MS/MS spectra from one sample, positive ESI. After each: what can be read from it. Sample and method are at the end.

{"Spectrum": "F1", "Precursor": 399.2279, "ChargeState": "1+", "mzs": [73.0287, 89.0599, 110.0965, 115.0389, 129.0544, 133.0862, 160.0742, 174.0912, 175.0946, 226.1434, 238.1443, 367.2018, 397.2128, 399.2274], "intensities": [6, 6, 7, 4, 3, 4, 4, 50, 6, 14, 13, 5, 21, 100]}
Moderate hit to Mitragynine, CCC1CN2CCc3c([nH]c4cccc(OC)c34)C2CC1C(=COC)C(=O)OC; C23H30N2O4 as [M+H]+. The formula is firmer than the structure. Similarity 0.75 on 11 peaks. RT = 1982 s.
Peak formulas, by exact mass: 399.2274 C23H31N2O4+ precursor | 367.2018 C22H27N2O3+ | 238.1443 C13H20NO3+ | 226.1434 C12H20NO3+ | 174.0912 C11H12NO+ | 129.0544 C6H9O3+ | 110.0965 C7H12N+

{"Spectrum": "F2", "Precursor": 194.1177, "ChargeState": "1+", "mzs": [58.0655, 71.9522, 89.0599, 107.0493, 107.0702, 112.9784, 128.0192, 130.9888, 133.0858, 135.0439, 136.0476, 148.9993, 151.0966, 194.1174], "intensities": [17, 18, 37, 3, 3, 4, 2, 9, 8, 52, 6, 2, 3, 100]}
Ion formula C11H16NO2+; adduct and structure open. RT = 1987 s.
Peak formulas, by exact mass: 194.1174 C11H16NO2+ precursor | 135.0439 C8H7O2+ | 107.0493 C7H7O+ | 58.0655 C3H8N+
Structure candidates for C11H16NO2 [M]+, most likely first: (4-carboxyphenyl)methyl-trimethylazanium, C[N+](C)(C)Cc1ccc(C(=O)O)cc1: 0.23 | something else: 0.77

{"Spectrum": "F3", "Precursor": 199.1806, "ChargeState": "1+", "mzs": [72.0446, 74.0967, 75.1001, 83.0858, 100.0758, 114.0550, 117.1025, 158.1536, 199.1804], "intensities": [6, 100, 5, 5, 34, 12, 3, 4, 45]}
Ion C11H23N2O+, likely [M+H]+ of C11H22N2O; structure open. RT = 1981 s.
Peak formulas, by exact mass: 199.1804 C11H23N2O+ precursor | 100.0758 C5H10NO+ | 83.0858 C6H11+ | 74.0967 C4H12N+ | 72.0446 C3H6NO+
Structure candidates for C11H22N2O [M+H]+, most likely first: 3-cyclohexyl-1,1-diethylurea, CCN(CC)C(=O)NC1CCCCC1: 0.20 | something else: 0.80

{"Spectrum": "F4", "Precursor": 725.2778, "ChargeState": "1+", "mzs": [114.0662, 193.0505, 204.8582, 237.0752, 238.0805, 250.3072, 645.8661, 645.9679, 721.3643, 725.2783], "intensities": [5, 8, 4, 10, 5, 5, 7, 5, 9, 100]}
No confident match or formula. RT = 1989 s

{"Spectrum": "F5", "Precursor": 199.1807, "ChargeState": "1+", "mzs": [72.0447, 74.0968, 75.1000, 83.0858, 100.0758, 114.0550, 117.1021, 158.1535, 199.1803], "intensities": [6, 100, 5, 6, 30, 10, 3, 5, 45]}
Ion C11H23N2O+, likely [M+H]+ of C11H22N2O; structure open. RT = 1997 s.
Peak formulas, by exact mass: 199.1803 C11H23N2O+ precursor | 158.1535 C9H20NO+ | 100.0758 C5H10NO+ | 83.0858 C6H11+ | 74.0968 C4H12N+ | 72.0447 C3H6NO+
Structure candidates for C11H22N2O [M+H]+, most likely first: 3-cyclohexyl-1,1-diethylurea, CCN(CC)C(=O)NC1CCCCC1: 0.20 | something else: 0.80

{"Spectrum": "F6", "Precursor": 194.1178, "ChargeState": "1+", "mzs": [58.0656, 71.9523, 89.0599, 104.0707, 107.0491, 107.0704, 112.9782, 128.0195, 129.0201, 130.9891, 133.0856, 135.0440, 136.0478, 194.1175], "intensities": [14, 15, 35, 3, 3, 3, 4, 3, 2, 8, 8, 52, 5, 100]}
Ion formula C11H16NO2+; adduct and structure open. RT = 1995 s.
Peak formulas, by exact mass: 194.1175 C11H16NO2+ precursor | 135.0440 C8H7O2+ | 107.0491 C7H7O+ | 104.0707 C4H10NO2+ | 58.0656 C3H8N+
Structure candidates for C11H16NO2 [M]+, most likely first: (4-carboxyphenyl)methyl-trimethylazanium, C[N+](C)(C)Cc1ccc(C(=O)O)cc1: 0.23 | something else: 0.77

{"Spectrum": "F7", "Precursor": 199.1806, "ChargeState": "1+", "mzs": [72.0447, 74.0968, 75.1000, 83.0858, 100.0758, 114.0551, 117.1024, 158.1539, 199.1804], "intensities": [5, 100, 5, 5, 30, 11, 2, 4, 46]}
Ion C11H23N2O+, likely [M+H]+ of C11H22N2O; structure open. RT = 1985 s.
Peak formulas, by exact mass: 199.1804 C11H23N2O+ precursor | 100.0758 C5H10NO+ | 83.0858 C6H11+ | 74.0968 C4H12N+ | 72.0447 C3H6NO+
Structure candidates for C11H22N2O [M+H]+, most likely first: 3-cyclohexyl-1,1-diethylurea, CCN(CC)C(=O)NC1CCCCC1: 0.20 | something else: 0.80

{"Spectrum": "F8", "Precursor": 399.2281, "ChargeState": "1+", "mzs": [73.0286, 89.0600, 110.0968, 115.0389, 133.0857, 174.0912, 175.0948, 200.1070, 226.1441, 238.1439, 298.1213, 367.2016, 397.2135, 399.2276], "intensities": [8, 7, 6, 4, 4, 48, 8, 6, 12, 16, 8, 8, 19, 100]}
C23H30N2O4, [M+H]+: Mitragynine or an isomer (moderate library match). CCC1CN2CCc3c([nH]c4cccc(OC)c34)C2CC1C(=COC)C(=O)OC. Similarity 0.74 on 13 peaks. RT = 1986 s.
Peak formulas, by exact mass: 399.2276 C23H31N2O4+ precursor | 367.2016 C22H27N2O3+ | 238.1439 C13H20NO3+ | 226.1441 C12H20NO3+ | 200.1070 C13H14NO+ | 174.0912 C11H12NO+ | 110.0968 C7H12N+

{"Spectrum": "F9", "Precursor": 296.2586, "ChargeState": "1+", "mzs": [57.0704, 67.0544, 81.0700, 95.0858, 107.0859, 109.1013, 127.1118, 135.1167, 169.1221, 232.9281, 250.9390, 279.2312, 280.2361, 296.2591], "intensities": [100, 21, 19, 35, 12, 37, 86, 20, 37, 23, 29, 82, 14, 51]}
Ion formula C18H34NO2+; adduct and structure open. RT = 1995 s.
Peak formulas, by exact mass: 296.2591 C18H34NO2+ precursor | 279.2312 C18H31O2+ | 169.1221 C10H17O2+ | 135.1167 C10H15+ | 127.1118 C8H15O+ | 109.1013 C8H13+ | 107.0859 C8H11+ | 95.0858 C7H11+ | 81.0700 C6H9+ | 67.0544 C5H7+ | 57.0704 C4H9+

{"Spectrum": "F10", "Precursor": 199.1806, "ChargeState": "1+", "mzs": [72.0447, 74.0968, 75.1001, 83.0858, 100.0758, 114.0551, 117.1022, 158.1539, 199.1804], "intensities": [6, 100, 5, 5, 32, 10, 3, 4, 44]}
Ion C11H23N2O+, likely [M+H]+ of C11H22N2O; structure open. Class: Organic carbonic acids and derivatives. RT = 1989 s.
Peak formulas, by exact mass: 199.1804 C11H23N2O+ precursor | 100.0758 C5H10NO+ | 83.0858 C6H11+ | 74.0968 C4H12N+ | 72.0447 C3H6NO+
Structure candidates for C11H22N2O [M+H]+, most likely first: 3-cyclohexyl-1,1-diethylurea, CCN(CC)C(=O)NC1CCCCC1: 0.20 | something else: 0.80

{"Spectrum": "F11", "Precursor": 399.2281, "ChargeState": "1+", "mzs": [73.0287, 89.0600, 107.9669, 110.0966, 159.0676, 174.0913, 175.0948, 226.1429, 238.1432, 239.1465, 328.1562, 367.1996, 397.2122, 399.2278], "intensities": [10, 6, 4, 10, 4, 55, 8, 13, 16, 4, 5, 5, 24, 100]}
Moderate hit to Mitragynine, CCC1CN2CCc3c([nH]c4cccc(OC)c34)C2CC1C(=COC)C(=O)OC; C23H30N2O4 as [M+H]+. The formula is firmer than the structure. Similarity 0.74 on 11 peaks. RT = 1998 s.
Peak formulas, by exact mass: 399.2278 C23H31N2O4+ precursor | 367.1996 C22H27N2O3+ | 238.1432 C13H20NO3+ | 226.1429 C12H20NO3+ | 174.0913 C11H12NO+ | 110.0966 C7H12N+

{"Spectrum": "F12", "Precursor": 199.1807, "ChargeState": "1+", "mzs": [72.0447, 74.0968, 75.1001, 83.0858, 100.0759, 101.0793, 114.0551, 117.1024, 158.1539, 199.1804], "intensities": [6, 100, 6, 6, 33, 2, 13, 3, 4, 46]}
Ion C11H23N2O+, likely [M+H]+ of C11H22N2O; structure open. Class: Organic carbonic acids and derivatives. RT = 1993 s.
Peak formulas, by exact mass: 199.1804 C11H23N2O+ precursor | 100.0759 C5H10NO+ | 83.0858 C6H11+ | 74.0968 C4H12N+ | 72.0447 C3H6NO+
Structure candidates for C11H22N2O [M+H]+, most likely first: 3-cyclohexyl-1,1-diethylurea, CCN(CC)C(=O)NC1CCCCC1: 0.20 | something else: 0.80

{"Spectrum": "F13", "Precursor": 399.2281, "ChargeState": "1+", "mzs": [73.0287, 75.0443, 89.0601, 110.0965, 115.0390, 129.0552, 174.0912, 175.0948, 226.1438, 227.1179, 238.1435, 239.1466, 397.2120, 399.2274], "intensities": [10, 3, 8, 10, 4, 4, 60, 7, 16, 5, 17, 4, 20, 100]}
Formula C23H30N2O4, ion [M+H]+. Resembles Mitragynine (CCC1CN2CCc3c([nH]c4cccc(OC)c34)C2CC1C(=COC)C(=O)OC) but not peak for peak; possibly an isomer. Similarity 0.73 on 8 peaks. RT = 2002 s.
Peak formulas, by exact mass: 399.2274 C23H31N2O4+ precursor | 238.1435 C13H20NO3+ | 226.1438 C12H20NO3+ | 174.0912 C11H12NO+ | 129.0552 C6H9O3+ | 110.0965 C7H12N+

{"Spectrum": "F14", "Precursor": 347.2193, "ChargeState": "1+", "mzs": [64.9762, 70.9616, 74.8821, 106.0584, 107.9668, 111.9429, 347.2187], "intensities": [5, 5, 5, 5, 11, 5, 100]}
Not annotated. RT = 1979 s

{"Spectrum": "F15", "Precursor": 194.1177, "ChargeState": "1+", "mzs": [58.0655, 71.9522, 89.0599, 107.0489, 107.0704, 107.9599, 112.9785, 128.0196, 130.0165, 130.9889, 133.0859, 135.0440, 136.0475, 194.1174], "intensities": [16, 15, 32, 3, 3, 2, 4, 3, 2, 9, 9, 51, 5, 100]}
Ion formula C11H16NO2+; adduct and structure open. RT = 1980 s.
Peak formulas, by exact mass: 194.1174 C11H16NO2+ precursor | 135.0440 C8H7O2+ | 107.0489 C7H7O+ | 58.0655 C3H8N+
Structure candidates for C11H16NO2 [M]+, most likely first: (4-carboxyphenyl)methyl-trimethylazanium, C[N+](C)(C)Cc1ccc(C(=O)O)cc1: 0.23 | something else: 0.77

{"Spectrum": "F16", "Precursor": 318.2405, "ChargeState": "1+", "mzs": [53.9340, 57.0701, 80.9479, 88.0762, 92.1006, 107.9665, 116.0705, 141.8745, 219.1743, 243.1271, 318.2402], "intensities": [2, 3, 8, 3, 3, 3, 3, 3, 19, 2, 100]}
Ion formula C18H33NNaO2+; adduct and structure open. This ion alone may not settle the call. RT = 1994 s.
Peak formulas, by exact mass: 318.2402 C18H33NNaO2+ precursor | 219.1743 C15H23O+ | 116.0705 C5H10NO2+ | 88.0762 C4H10NO+ | 57.0701 C4H9+

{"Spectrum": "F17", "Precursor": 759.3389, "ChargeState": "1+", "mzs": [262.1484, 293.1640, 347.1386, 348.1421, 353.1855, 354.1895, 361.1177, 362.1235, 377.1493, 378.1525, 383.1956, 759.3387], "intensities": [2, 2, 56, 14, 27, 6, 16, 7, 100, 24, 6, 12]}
Level 4: C35H55N2O14S+. RT = 1980 s.
Peak formulas, by exact mass: 759.3387 C35H55N2O14S+ precursor | 383.1956 C22H27N2O4+ | 353.1855 C21H25N2O3+

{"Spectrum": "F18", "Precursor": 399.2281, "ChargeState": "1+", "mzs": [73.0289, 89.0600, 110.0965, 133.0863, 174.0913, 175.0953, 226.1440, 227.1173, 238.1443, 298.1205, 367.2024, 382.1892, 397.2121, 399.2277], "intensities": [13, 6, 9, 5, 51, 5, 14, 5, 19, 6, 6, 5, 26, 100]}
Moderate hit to Mitragynine, CCC1CN2CCc3c([nH]c4cccc(OC)c34)C2CC1C(=COC)C(=O)OC; C23H30N2O4 as [M+H]+. The formula is firmer than the structure. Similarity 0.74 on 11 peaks. RT = 1990 s.
Peak formulas, by exact mass: 399.2277 C23H31N2O4+ precursor | 367.2024 C22H27N2O3+ | 238.1443 C13H20NO3+ | 226.1440 C12H20NO3+ | 174.0913 C11H12NO+ | 110.0965 C7H12N+

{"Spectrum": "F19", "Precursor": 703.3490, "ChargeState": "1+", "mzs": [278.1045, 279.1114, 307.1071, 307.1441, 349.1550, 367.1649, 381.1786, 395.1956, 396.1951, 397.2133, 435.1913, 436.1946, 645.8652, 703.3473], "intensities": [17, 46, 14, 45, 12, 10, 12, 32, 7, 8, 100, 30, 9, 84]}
Unassigned. RT = 1980 s

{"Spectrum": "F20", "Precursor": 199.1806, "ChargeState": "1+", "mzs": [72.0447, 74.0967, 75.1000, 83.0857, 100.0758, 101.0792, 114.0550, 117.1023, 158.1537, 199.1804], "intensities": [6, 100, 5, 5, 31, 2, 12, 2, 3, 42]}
Ion C11H23N2O+, likely [M+H]+ of C11H22N2O; structure open. RT = 2001 s.
Peak formulas, by exact mass: 199.1804 C11H23N2O+ precursor | 100.0758 C5H10NO+ | 83.0857 C6H11+ | 74.0967 C4H12N+ | 72.0447 C3H6NO+
Structure candidates for C11H22N2O [M+H]+, most likely first: 3-cyclohexyl-1,1-diethylurea, CCN(CC)C(=O)NC1CCCCC1: 0.20 | something else: 0.80

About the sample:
Organism: Mitragyna speciosa
MS platform: Q Exactive Plus
Material: leaf
Strain: red vein
Method: positive mode, Q Exactive Plus
Title: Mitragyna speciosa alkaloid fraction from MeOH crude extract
